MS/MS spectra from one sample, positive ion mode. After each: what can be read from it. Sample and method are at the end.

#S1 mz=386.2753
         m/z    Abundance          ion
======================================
     59.0496          417     C3H7O+
     87.0442           73    C4H7O2+
     89.0598          999    C4H9O2+
     90.0632           43
    101.0599           66    C5H9O2+
    103.0755          274   C5H11O2+
    133.0863          437   C6H13O3+
    134.0896           28
    147.1019          261   C7H15O3+
    148.1053           23
    161.1171           37
    163.0389           54
    177.1124           38
    191.1283           91   C9H19O4+
    205.1440           39
    209.1389           24
    369.2484          100 C17H37O8+ (NH3 lost)
    370.2508           27
Annotation?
Likely formula C17H36O8 ([M+NH4]+, ion C17H40NO8+). Likely class: Organooxygen compounds. Estimated probability 0.99. RT = 2.8 min

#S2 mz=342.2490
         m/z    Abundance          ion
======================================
     57.0340           23
     59.0496          912     C3H7O+
     60.0530           29
     87.0442           60    C4H7O2+
     89.0598          999    C4H9O2+
     90.0631           53
    101.0598          119    C5H9O2+
    103.0755          541   C5H11O2+
    104.0789           27
    117.0912           21
    133.0862          316   C6H13O3+
    134.0897           22
    145.0861           21
    147.1018          449   C7H15O3+
    148.1049           42
    161.1172           60   C8H17O3+
    191.1282           83
    205.1437           53
    209.1386           29
    223.1539           32
    249.1696           32
    267.1806           41 C12H27O6+ (C3H9NO lost)
    301.1079           40
    325.2222          255 C15H33O7+ (NH3 lost)
    326.2254           25
What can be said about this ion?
Likely formula C15H32O7 ([M+NH4]+, ion C15H36NO7+). Likely class: Organooxygen compounds. Estimated probability 0.99. RT = 2.7 min.
Candidates for C15H32O7 [M+NH4]+, with the chance of each: CCOCCOCCOCCOCCOCCOCCOC 11%; COCCOCCCOCCOCCOCCOCCOC (in silico) 8%; OCCCOCCCOCCCOCCOCCOCCO (in silico) 3%; not listed 78%

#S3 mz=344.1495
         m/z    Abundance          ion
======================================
     89.0597           23
    155.0942           94
    228.0783          285 C14H12O3+•
    229.0809           36
    240.0782           24
    241.0858           85  C15H13O3+
    269.0812          158 C16H13O4+ (C3H9NO lost)
    270.0847           22
    281.0805           29
    287.0908           36
    301.1071          999 C17H17O5+ (C2H5N lost)
    302.1106          176
    313.1071           21
    344.1494          199 C19H22NO5+ (precursor)
Which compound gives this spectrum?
The ion is C19H22NO5+. Estimated probability 0.94. RT = 2.6 min

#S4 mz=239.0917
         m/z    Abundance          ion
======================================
     57.0704           34
     66.0847           30
     88.0728           26
     89.0598           26
     90.9768          142
     93.0702           27
     95.0857           60     C7H11+
     99.8521           26
    105.0335           63     C7H5O+
    109.1014           36
    123.0805           33
    127.0765           30
    134.0967           75
    137.0967           30
    152.0663           31
    159.1303           28
    165.0550           39
    179.0706          955 C10H11O3+ (C2H4O2 lost)
    180.0740          117
    181.9665           36
    193.0866          999 C11H13O3+ (CH2O2 lost)
    194.0902          103
    195.1239           37
    197.1294           38
    221.0811          112 C12H13O4+ (H2O lost)
    221.1179           52
    234.9611           37
    239.0913          329 C12H15O5+ (precursor)
Best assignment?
Likely formula C12H14O5 ([M+H]+, ion C12H15O5+). Estimated probability 0.95. RT = 2.9 min.
Candidates for C12H14O5 [M+H]+, with the chance of each: 3-carboxy-4-methyl-5-propylene-2-furanpropanoic acid, CC=Cc1oc(CCC(=O)O)c(C(=O)O)c1C 35%; 3,4-dimethyl-5-carboxyethyl-2-furanacrylic acid, Cc1c(C=CC(=O)O)oc(CCC(=O)O)c1C 14%; CC1=CC(=O)C(CC(=O)O)(CC(=O)O)C(C)=C1 4%; CC1=CC=C(C)C(CC(=O)O)(CC(=O)O)C1=O 3%; not listed 44%

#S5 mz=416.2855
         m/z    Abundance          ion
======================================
     59.0496          182     C3H7O+
     87.0441           55    C4H7O2+
     89.0598          999    C4H9O2+
     90.0632           48
    101.0598           39
    103.0755          113   C5H11O2+
    131.0707           20
    133.0863          541   C6H13O3+
    134.0896           43
    147.1018          110   C7H15O3+
    177.1125           87   C8H17O4+
    191.1285           73   C9H19O4+
    399.2592           54 C18H39O9+ (NH3 lost)
Best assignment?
Likely formula C18H38O9 ([M+NH4]+, ion C18H42NO9+). Likely class: Organooxygen compounds. Estimated probability 0.99. RT = 2.7 min.
Candidates for C18H38O9 [M+NH4]+, with the chance of each: CC(O)COC(C)COCCOCCOCCOCCOCCOCCO (in silico) 13%; COCCOCCOCCOCCOCCOCCOCCOCCCO 5%; COCCOCCOCCOCCOCCOCCOCCOCCOC 5%; CC(CO)OCC(C)OCCOCCOCCOCCOCCOCCO (in silico) 3%; not listed 74%

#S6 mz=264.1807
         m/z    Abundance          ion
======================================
     56.0195           25
     72.0219           24
     97.9772           22
    101.0597           47    C5H9O2+
    105.0701           66      C8H9+
    118.8693           29
    121.1013           25
    123.0440           26
    123.0808          264    C8H11O+
    130.0502           75
    133.0653           35
    141.0914           22
    151.0756          999   C9H11O2+
    152.0790          117
    157.0495           36
    165.0923           29
    168.9227           29
    169.0862           78 C9H13O3+ (C3H13NO2 lost)
    172.0544           24
    183.1021          767 C10H15O3+ (C2H11NO2 lost)
    184.1054          123
    187.0972           74 C9H15O4+ (C3H11NO lost)
    201.1127          460 C10H17O4+ (C2H9NO lost)
    202.1167           31
    219.1234           39
    231.1228           44
Best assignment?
Likely formula C12H22O5 ([M+NH4]+, ion C12H26NO5+). Estimated probability 0.98. RT = 2.6 min

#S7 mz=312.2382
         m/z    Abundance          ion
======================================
     57.0340           36
     59.0496          999     C3H7O+
     60.0530           41
     60.9651           22
    101.0598           35
    102.0563           25
    103.0755          585   C5H11O2+
    103.9110           24
    117.0913           87   C6H13O2+
    120.0810          557
    121.0844           40
    160.1059           26
    161.1172          152   C8H17O3+
    166.0867           36
    166.8268           27
    196.9053           29
    219.1587           35
    219.7441           29
    237.1693           30
    295.2118          211 C14H31O6+ (NH3 lost)
Annotation?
The ion is C14H34NO6+. Likely class: Organooxygen compounds. Estimated probability 1.00. RT = 2.8 min

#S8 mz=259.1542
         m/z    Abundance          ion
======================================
     69.0703           86      C5H9+
     81.0701          165      C6H9+
     95.0856           47     C7H11+
    109.0649          247     C7H9O+
    111.0442          125    C6H7O2+
    113.9640           68
    123.0807           68    C8H11O+
    127.0756          139   C7H11O2+
    137.0601          999    C8H9O2+
    138.0634           90
    152.9846           87
    155.0704          612   C8H11O3+
    165.0912           80 C10H13O2+ (C3H10O3 lost)
    167.0702           50
    170.9955           47
    173.0811          939 C8H13O4+ (C5H10O lost)
    174.0845           83
    176.0006          207
    179.1071           50 C11H15O2+ (C2H8O3 lost)
    183.1020          103 C10H15O3+ (C3H8O2 lost)
    194.0115          153
    207.8760           93
    217.9897           75
    225.8866           60
    235.8702           71
    237.9091           58
    238.0013           62
    241.1434          128 C13H21O4+ (H2O lost)
What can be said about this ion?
Likely formula C13H22O5 ([M+H]+, ion C13H23O5+). Estimated probability 0.78. RT = 2.8 min

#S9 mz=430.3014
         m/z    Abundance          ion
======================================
     59.0496          237     C3H7O+
     87.0441          101    C4H7O2+
     89.0598          999    C4H9O2+
     90.0630           40
    101.0598           47    C5H9O2+
    103.0755          151   C5H11O2+
    131.0707           22
    133.0863          570   C6H13O3+
    134.0897           41
    147.1019          148   C7H15O3+
    177.0551           25
    177.1123           99   C8H17O4+
    191.1278           42   C9H19O4+
    205.1441           23
    413.2759           39
Best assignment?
Likely formula C19H40O9 ([M+NH4]+, ion C19H44NO9+). Likely class: Organooxygen compounds. Estimated probability 0.96. RT = 2.9 min

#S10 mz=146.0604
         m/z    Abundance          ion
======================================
     81.0337           31
     83.0492           25
     84.0445           31
     84.0809           25
     91.0542           36
     99.0442           57
    100.1121          109
    110.0603           23
    111.0442           22
    118.0653          999 C8H8N+ (CO lost)
    118.9676           37
    119.0687           87
    123.9647           37
    124.0152           22
    128.0710           33
    130.0502           22
    146.0603          377 C9H8NO+ (precursor)
Identity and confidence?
The ion is C9H8NO+. Likely class: Indoles and derivatives. Estimated probability 1.00. RT = 2.9 min

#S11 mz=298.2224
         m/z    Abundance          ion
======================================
     58.0656          126
     59.0496          473     C3H7O+
     80.9481           28
     88.8803           26
     89.0598          999    C4H9O2+
     90.0633           40
     91.8877           54
     91.8901           33
     99.0442           99    C5H7O2+
    101.0598           44    C5H9O2+
    103.0755          246   C5H11O2+
    107.0705           32
    117.0911           40   C6H13O2+
    147.1019          425   C7H15O3+
    156.1019          156  C8H14NO2+
    205.1441           86 C10H21O4+ (C3H11NO2 lost)
    224.1116           26
    271.1452           42
    275.7381           33
    281.1961          175 C13H29O6+ (NH3 lost)
    282.1987           44
Identity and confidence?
Likely formula C13H28O6 ([M+NH4]+, ion C13H32NO6+). Likely class: Organooxygen compounds. Estimated probability 0.96. RT = 2.6 min.
Candidates for C13H28O6 [M+NH4]+, with the chance of each: COCCOCCCOCCOCCOCCOC (in silico) 9%; OCCCOCCCOCCCOCCOCCO (in silico) 3%; not listed 88%

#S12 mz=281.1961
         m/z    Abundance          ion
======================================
     55.0547           26
     57.0340           45     C3H5O+
     57.0704           25
     59.0496          999     C3H7O+
     60.0531           26
     81.0700           28
     86.0966           67
     87.0443           40    C4H7O2+
     87.1000           32
     89.0598          727    C4H9O2+
     90.0631           51
     91.8892           37
    101.0598           90    C5H9O2+
    103.0755          342   C5H11O2+
    104.0786           24
    109.0652           32
    117.0913           30
    120.0811           62
    121.0845           34
    137.0597           24
    144.8488           28
    147.1019          234   C7H15O3+
    148.1052           29
    161.1174           46   C8H17O3+
    200.0714           29
    218.0814           45
    236.0915           25
    236.8779           25
Which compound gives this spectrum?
The ion is C13H29O6+. Estimated probability 1.00. RT = 2.6 min

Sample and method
Source: Homo sapiens
Instrument: Q Exactive
Study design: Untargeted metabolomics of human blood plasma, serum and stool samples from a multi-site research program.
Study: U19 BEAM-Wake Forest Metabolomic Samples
